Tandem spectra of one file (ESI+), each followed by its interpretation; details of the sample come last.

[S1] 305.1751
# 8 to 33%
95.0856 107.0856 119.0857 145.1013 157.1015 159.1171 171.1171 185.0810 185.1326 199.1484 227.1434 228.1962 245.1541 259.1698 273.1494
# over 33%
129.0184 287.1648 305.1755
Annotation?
The ion is C18H25O4+. Confidence 1.00. Eluted at 8.6 min.
Assigned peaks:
  95.0856 C7H11+
  107.0856 C8H11+
  119.0857 C9H11+
  129.0184 C5H5O4+
  157.1015 C12H13+
  159.1171 C12H15+
  171.1171 C13H15+
  185.0810 C9H13O4+
  185.1326 C14H17+
  199.1484 C15H19+
  227.1434 C16H19O+
  245.1541 C16H21O2+
  259.1698 C17H23O2+
  273.1494 C17H21O3+
  287.1648 C18H23O3+
  305.1755 C18H25O4+ (precursor)

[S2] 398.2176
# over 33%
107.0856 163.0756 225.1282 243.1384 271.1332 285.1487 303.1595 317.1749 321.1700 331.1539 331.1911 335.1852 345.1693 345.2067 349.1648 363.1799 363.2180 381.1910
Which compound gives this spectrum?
C20H32NO7+; most likely C20H28O7 as [M+NH4]+. No structure assigned. Confidence 0.99. Eluted at 8.7 min.
Assigned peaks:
  107.0856 C8H11+
  163.0756 C10H11O2+
  271.1332 C17H19O3+
  285.1487 C18H21O3+
  303.1595 C18H23O4+
  317.1749 C19H25O4+
  321.1700 C18H25O5+
  331.1539 C19H23O5+
  335.1852 C19H27O5+
  345.1693 C20H25O5+
  349.1648 C19H25O6+
  363.1799 C20H27O6+
  381.1910 C20H29O7+

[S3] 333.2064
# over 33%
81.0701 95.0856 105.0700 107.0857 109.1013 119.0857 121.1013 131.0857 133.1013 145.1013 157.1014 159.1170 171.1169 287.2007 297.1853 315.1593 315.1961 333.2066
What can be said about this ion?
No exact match. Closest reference: 3,8,12,16-tetramethyl-7,18-dioxatricyclo[13.3.0.06,8]octadeca-2,11,15-trien-17-one, CC1=CCCC2(C)OC2CCC(C)=CC2OC(=O)C(C)=C2CC1 ([M+H]+ 317.2111), shifted by +15.9949 (+O). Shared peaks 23, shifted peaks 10. Ion C20H29O4+, neutral C20H28O4. The formula is firmer than the structure. Eluted at 8.7 min.
Assigned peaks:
  81.0701 C6H9+
  95.0856 C7H11+
  105.0700 C8H9+
  107.0857 C8H11+
  109.1013 C8H13+
  119.0857 C9H11+
  121.1013 C9H13+
  131.0857 C10H11+
  133.1013 C10H13+
  157.1014 C12H13+
  159.1170 C12H15+
  171.1169 C13H15+
  287.2007 C19H27O2+
  297.1853 C20H25O2+
  315.1961 C20H27O3+
  333.2066 C20H29O4+ (precursor)

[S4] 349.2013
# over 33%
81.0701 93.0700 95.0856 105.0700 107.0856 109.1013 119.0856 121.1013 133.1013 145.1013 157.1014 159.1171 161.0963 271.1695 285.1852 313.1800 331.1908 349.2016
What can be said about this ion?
The ion is C20H29O5+. Confidence 1.00. Eluted at 8.7 min.
Assigned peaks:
  81.0701 C6H9+
  93.0700 C7H9+
  95.0856 C7H11+
  105.0700 C8H9+
  107.0856 C8H11+
  109.1013 C8H13+
  119.0856 C9H11+
  121.1013 C9H13+
  133.1013 C10H13+
  157.1014 C12H13+
  159.1171 C12H15+
  161.0963 C11H13O+
  271.1695 C18H23O2+
  285.1852 C19H25O2+
  313.1800 C20H25O3+
  331.1908 C20H27O4+
  349.2016 C20H29O5+ (precursor)

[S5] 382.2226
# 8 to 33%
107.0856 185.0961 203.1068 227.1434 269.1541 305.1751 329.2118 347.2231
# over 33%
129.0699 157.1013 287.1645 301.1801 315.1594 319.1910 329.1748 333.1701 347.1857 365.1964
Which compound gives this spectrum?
C20H32NO6+; most likely C20H28O6 as [M+NH4]+. No structure assigned. Confidence 0.99. Eluted at 8.7 min.
Assigned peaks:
  107.0856 C8H11+
  129.0699 C10H9+
  157.1013 C12H13+
  185.0961 C13H13O+
  203.1068 C13H15O2+
  269.1541 C18H21O2+
  287.1645 C18H23O3+
  301.1801 C19H25O3+
  305.1751 C18H25O4+
  315.1594 C19H23O4+
  319.1910 C19H27O4+
  329.1748 C20H25O4+
  333.1701 C19H25O5+
  347.1857 C20H27O5+
  365.1964 C20H29O6+

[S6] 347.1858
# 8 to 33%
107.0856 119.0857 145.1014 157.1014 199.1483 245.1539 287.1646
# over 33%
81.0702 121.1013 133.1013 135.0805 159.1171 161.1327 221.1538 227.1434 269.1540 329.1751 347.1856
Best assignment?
The ion is C20H27O5+. Confidence 1.00. Eluted at 8.7 min.
Assigned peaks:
  81.0702 C6H9+
  107.0856 C8H11+
  119.0857 C9H11+
  121.1013 C9H13+
  133.1013 C10H13+
  135.0805 C9H11O+
  157.1014 C12H13+
  159.1171 C12H15+
  161.1327 C12H17+
  199.1483 C15H19+
  221.1538 C14H21O2+
  227.1434 C16H19O+
  245.1539 C16H21O2+
  269.1540 C18H21O2+
  287.1646 C18H23O3+
  329.1751 C20H25O4+
  347.1856 C20H27O5+ (precursor)

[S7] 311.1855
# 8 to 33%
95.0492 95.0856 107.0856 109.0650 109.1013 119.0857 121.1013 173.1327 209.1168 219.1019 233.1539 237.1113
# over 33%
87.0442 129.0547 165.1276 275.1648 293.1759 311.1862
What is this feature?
The ion is C17H27O5+. Confidence 1.00. Eluted at 8.7 min.
Assigned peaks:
  87.0442 C4H7O2+
  95.0492 C6H7O+
  95.0856 C7H11+
  107.0856 C8H11+
  109.0650 C7H9O+
  109.1013 C8H13+
  119.0857 C9H11+
  121.1013 C9H13+
  129.0547 C6H9O3+
  165.1276 C11H17O+
  173.1327 C13H17+
  209.1168 C12H17O3+
  233.1539 C15H21O2+
  275.1648 C17H23O3+
  293.1759 C17H25O4+
  311.1862 C17H27O5+ (precursor)

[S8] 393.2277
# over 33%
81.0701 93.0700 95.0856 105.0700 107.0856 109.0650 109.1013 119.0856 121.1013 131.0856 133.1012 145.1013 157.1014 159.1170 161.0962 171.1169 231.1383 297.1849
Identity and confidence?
The ion is C22H33O6+. Confidence 1.00. Eluted at 8.8 min.
Assigned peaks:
  81.0701 C6H9+
  93.0700 C7H9+
  95.0856 C7H11+
  105.0700 C8H9+
  107.0856 C8H11+
  109.0650 C7H9O+
  109.1013 C8H13+
  119.0856 C9H11+
  121.1013 C9H13+
  131.0856 C10H11+
  133.1012 C10H13+
  157.1014 C12H13+
  159.1170 C12H15+
  161.0962 C11H13O+
  171.1169 C13H15+
  231.1383 C15H19O2+
  297.1849 C20H25O2+

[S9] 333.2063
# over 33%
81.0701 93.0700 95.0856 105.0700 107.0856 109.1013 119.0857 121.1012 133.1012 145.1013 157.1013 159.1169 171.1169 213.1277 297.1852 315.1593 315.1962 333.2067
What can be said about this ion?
The ion is C20H29O4+. Confidence 1.00. Eluted at 8.8 min.
Assigned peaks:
  81.0701 C6H9+
  93.0700 C7H9+
  95.0856 C7H11+
  105.0700 C8H9+
  107.0856 C8H11+
  109.1013 C8H13+
  119.0857 C9H11+
  121.1012 C9H13+
  133.1012 C10H13+
  157.1013 C12H13+
  159.1169 C12H15+
  171.1169 C13H15+
  213.1277 C15H17O+
  297.1852 C20H25O2+
  315.1962 C20H27O3+
  333.2067 C20H29O4+ (precursor)

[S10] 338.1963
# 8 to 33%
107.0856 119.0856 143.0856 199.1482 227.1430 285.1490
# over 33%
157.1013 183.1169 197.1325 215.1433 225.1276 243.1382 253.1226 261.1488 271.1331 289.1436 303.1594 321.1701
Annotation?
C18H28NO5+; most likely C18H24O5 as [M+NH4]+. No structure assigned. Confidence 0.99. Eluted at 8.8 min.
Assigned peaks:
  107.0856 C8H11+
  119.0856 C9H11+
  143.0856 C11H11+
  157.1013 C12H13+
  183.1169 C14H15+
  197.1325 C15H17+
  199.1482 C15H19+
  215.1433 C15H19O+
  225.1276 C16H17O+
  227.1430 C16H19O+
  243.1382 C16H19O2+
  253.1226 C17H17O2+
  261.1488 C16H21O3+
  271.1331 C17H19O3+
  285.1490 C18H21O3+
  289.1436 C17H21O4+
  303.1594 C18H23O4+
  321.1701 C18H25O5+

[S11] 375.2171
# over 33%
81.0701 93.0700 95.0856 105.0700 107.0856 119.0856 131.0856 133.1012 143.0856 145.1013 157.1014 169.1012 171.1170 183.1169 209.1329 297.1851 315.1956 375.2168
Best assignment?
The ion is C22H31O5+. Confidence 1.00. Eluted at 8.8 min.
Assigned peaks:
  81.0701 C6H9+
  93.0700 C7H9+
  95.0856 C7H11+
  105.0700 C8H9+
  107.0856 C8H11+
  119.0856 C9H11+
  131.0856 C10H11+
  133.1012 C10H13+
  143.0856 C11H11+
  157.1014 C12H13+
  169.1012 C13H13+
  171.1170 C13H15+
  183.1169 C14H15+
  209.1329 C16H17+
  297.1851 C20H25O2+
  315.1956 C20H27O3+
  375.2168 C22H31O5+ (precursor)

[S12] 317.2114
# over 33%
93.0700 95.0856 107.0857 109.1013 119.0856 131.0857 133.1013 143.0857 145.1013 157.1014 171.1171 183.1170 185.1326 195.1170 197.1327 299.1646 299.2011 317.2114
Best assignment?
The ion is C20H29O3+. Confidence 1.00. Eluted at 8.8 min.
Assigned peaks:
  93.0700 C7H9+
  95.0856 C7H11+
  107.0857 C8H11+
  109.1013 C8H13+
  119.0856 C9H11+
  131.0857 C10H11+
  133.1013 C10H13+
  143.0857 C11H11+
  157.1014 C12H13+
  171.1171 C13H15+
  183.1170 C14H15+
  185.1326 C14H17+
  197.1327 C15H17+
  299.2011 C20H27O2+
  317.2114 C20H29O3+ (precursor)

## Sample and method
Source given for the study: environmental samples
Mass spectrometer: Q Exactive
Study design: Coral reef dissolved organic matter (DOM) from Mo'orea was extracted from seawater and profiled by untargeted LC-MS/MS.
Material: seawater DOM (PPL extract)
Method: Q Exactive LC-MS/MS, PPL extract
Setting: coral reef, Mo'orea
Title: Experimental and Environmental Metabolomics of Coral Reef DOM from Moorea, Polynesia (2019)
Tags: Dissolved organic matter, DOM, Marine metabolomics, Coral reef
